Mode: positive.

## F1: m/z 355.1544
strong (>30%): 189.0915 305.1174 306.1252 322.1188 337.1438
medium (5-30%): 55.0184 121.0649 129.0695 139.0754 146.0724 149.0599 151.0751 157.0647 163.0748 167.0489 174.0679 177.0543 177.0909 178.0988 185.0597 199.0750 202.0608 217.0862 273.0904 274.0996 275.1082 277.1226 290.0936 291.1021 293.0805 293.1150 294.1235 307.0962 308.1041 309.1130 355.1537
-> Assigned ions: 337.1438 C21H21O4+, 305.1174 C20H17O3+, 189.0915 C12H13O2+. Ion formula C21H23O5+; adduct and structure open. (p = 1.00). tR 8.9 min.

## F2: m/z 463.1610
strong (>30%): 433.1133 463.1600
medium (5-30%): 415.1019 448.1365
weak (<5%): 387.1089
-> Fragments: 433.1133 C21H21O10+, 415.1019 C21H19O9+. Ion C23H27O10+, likely [M+H]+ of C23H26O10; structure open. Likely class: Flavonoids. (p = 0.91). tR 8.7 min.
Ranked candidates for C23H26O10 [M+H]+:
- Exoticin, COc1cc(-c2oc3c(OC)c(OC)c(OC)c(OC)c3c(=O)c2OC)cc(OC)c1OC 0.13
- Purpurascenin, COc1cc(OC)c(-c2oc3c(OC)c(OC)c(OC)c(OC)c3c(=O)c2OC)cc1OC 0.05
- something else 0.82

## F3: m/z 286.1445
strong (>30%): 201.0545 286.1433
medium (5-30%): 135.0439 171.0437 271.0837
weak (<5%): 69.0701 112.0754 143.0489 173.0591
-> Neutral formula C17H19NO3 ([M+H]+); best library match Piperine, SMILES O=C(C=CC=Cc1ccc2c(c1)OCO2)N1CCCCC1. Belongs to Alkaloids and derivatives. tR 8.4 min.

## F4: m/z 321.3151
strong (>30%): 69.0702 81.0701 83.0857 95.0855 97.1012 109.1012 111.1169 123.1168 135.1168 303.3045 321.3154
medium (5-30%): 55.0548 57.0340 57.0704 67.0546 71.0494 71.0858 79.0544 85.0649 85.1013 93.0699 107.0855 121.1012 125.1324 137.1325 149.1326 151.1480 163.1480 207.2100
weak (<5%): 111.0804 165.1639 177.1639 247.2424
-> Peaks explained: 109.1012 C8H13+, 95.0855 C7H11+, 81.0701 C6H9+. Ion formula C22H41O+; adduct and structure open. (p = 1.00). tR 9.1 min.

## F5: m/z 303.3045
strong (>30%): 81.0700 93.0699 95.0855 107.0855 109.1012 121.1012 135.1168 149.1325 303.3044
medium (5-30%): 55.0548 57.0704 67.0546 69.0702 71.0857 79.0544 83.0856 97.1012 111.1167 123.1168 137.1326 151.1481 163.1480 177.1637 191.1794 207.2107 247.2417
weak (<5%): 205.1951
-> Peaks explained: 135.1168 C10H15+, 95.0855 C7H11+, 81.0700 C6H9+. Ion formula C22H39+; adduct and structure open. (p = 0.98). tR 9.1 min.
Ranked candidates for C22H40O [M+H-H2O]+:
- 2-ethyl-3-[(2Z,5Z)-octadeca-2,5-dienyl]oxirane, CCCCCCCCCCCCC=CCC=CCC1OC1CC 0.05
- CCC=CCC=CCC=CC(O)CCCCCCCCCCC (in silico) 0.03
- 2-dodecyl-3-[(2Z,5Z)-octa-2,5-dienyl]oxirane, CCC=CCC=CCC1OC1CCCCCCCCCCCC 0.03
- something else 0.89

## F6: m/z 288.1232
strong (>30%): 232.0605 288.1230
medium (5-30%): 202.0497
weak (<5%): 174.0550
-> Main product ions: 232.0605 C12H10NO4+, 202.0497 C11H8NO3+, 174.0550 C10H8NO2+. Ion C16H18NO4+, likely [M+H]+ of C16H17NO4; structure open. (p = 0.89). tR 7.9 min.
Ranked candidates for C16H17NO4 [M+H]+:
- COc1c(CC=C(C)C)c(=O)[nH]c2c3c(ccc12)OCO3 0.36
- LUNINE, CC(C)C1Cc2c(n(C)c3c4c(ccc3c2=O)OCO4)O1 0.13
- something else 0.51

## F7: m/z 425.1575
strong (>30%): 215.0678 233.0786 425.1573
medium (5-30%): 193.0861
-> Main product ions: 233.0786 C11H14NaO4+, 215.0678 C11H12NaO3+. Ion formula C22H26NaO7+; adduct and structure open. (p = 0.99). tR 8.0 min.
Ranked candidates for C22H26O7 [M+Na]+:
- COc1c(C)c(O)c(C)c(C)c1C(=O)Oc1c(C)c(C)c(C(=O)O)c(OC)c1C 0.22
- something else 0.78

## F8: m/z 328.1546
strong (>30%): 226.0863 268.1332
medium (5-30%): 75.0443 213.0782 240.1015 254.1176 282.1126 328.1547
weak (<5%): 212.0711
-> Assigned ions: 268.1332 C17H18NO2+, 254.1176 C16H16NO2+, 240.1015 C15H14NO2+, 226.0863 C14H12NO2+. Ion formula C19H22NO4+; adduct and structure open. (p = 0.99). tR 8.0 min.

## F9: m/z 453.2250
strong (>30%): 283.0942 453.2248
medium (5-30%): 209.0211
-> Ion formula C25H34NaO6+; adduct and structure open. (p = 0.91). tR 8.0 min.
Ranked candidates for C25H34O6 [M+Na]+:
- Integric acid, C=C(C=O)C1CC2(C)C(=CC1=O)C(OC(=O)C(C)=CC(C)CCCC)CCC2C(=O)O 0.14
- Eremoxylarin C, C=C(C=O)C1CC2(C)C(=CC1=O)C(OC(=O)C=CC(C)CC(C)CC)CCC2C(=O)O 0.05
- something else 0.81

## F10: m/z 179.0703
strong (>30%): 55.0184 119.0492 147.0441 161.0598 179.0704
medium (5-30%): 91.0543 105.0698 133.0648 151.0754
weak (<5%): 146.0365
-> Neutral losses: H2O (water) to 161.0598, CH4O (methanol) to 147.0441. Diagnostic: 147.0441 coumaroyl acylium. Putatively Coniferyl aldehyde (C10H10O3, [M+H]+): COc1cc(C=CC=O)ccc1O. Compound class: Benzenoids / Phenols. tR 8.9 min.

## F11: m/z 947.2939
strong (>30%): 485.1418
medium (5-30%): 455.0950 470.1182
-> Fragments: 485.1418 C23H26NaO10+, 455.0950 C21H20NaO10+. Ion formula C46H52NaO20+; adduct and structure open. Likely class: Flavonoids. (p = 0.96). tR 8.7 min.

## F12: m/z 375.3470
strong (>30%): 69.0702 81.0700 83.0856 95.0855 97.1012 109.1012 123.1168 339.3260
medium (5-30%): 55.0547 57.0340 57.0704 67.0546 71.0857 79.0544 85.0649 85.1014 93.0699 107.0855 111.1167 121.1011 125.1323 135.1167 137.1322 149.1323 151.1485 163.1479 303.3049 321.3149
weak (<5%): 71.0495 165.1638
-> Peaks explained: 109.1012 C8H13+, 95.0855 C7H11+, 83.0856 C6H11+, 81.0700 C6H9+. Level 3: related to MG 18:0, with +CH4 (+16.0313 Da). Formula C22H46O4, [M+H]+. The scaffold is a hypothesis. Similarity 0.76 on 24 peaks. tR 9.1 min.

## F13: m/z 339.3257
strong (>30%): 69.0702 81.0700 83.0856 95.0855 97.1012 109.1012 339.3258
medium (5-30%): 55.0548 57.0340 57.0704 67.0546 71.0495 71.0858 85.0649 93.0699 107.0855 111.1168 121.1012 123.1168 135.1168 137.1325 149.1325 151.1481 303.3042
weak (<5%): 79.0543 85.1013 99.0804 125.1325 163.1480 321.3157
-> Main product ions: 109.1012 C8H13+, 97.1012 C7H13+, 95.0855 C7H11+, 83.0856 C6H11+, 81.0700 C6H9+, 69.0702 C5H9+. Ion formula C22H43O2+; adduct and structure open. Likely class: Fatty Acyls. (p = 1.00) Possibly an in-source product of F12. tR 9.1 min.

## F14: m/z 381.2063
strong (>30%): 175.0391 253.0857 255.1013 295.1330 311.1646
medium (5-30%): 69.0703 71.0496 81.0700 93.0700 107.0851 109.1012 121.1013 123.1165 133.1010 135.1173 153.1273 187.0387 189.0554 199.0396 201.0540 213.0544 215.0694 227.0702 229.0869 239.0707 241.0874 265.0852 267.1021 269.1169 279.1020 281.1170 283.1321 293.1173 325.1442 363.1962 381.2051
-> Fragments: 311.1646 C20H23O3+, 295.1330 C19H19O3+, 255.1013 C16H15O3+, 253.0857 C16H13O3+, 199.0396 C12H7O3+, 175.0391 C10H7O3+. Ion formula C24H29O4+; adduct and structure open. (p = 0.92). tR 8.0 min.

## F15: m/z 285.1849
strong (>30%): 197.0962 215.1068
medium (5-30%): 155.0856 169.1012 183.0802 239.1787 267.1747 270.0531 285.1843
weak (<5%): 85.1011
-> Main product ions: 215.1068 C14H15O2+, 197.0962 C14H13O+. Ion formula C19H25O2+; adduct and structure open. (p = 0.99). tR 7.9 min.

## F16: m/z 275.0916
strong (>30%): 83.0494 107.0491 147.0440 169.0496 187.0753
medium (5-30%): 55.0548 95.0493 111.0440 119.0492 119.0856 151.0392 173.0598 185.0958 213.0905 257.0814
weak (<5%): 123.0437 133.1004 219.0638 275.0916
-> Ion formula C15H15O5+; adduct and structure open. (p = 0.99). tR 8.8 min.

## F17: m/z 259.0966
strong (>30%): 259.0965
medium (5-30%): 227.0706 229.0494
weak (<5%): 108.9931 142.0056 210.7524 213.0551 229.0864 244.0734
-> Losses: CH2O (formaldehyde) to 229.0864, CH4O (methanol) to 227.0706. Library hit: Xanthoxyletin; C15H14O4; [M+H]+; COc1c2c(cc3oc(=O)ccc13)OC(C)(C)C=C2. Class: Phenylpropanoids and polyketides > Coumarins and derivatives. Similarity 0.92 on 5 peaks. tR 8.8 min.

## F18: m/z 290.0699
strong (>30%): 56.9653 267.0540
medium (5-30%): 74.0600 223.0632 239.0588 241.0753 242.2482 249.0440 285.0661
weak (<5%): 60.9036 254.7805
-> No confident match or formula. tR 8.1 min.

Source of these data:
Instrument: Q Exactive
Preparation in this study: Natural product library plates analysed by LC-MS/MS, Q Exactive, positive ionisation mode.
Method: Q Exactive, positive mode
Material: natural product library plate
Study: NIH NPAC ACONN Natural Products - Q-Exactive - Positive
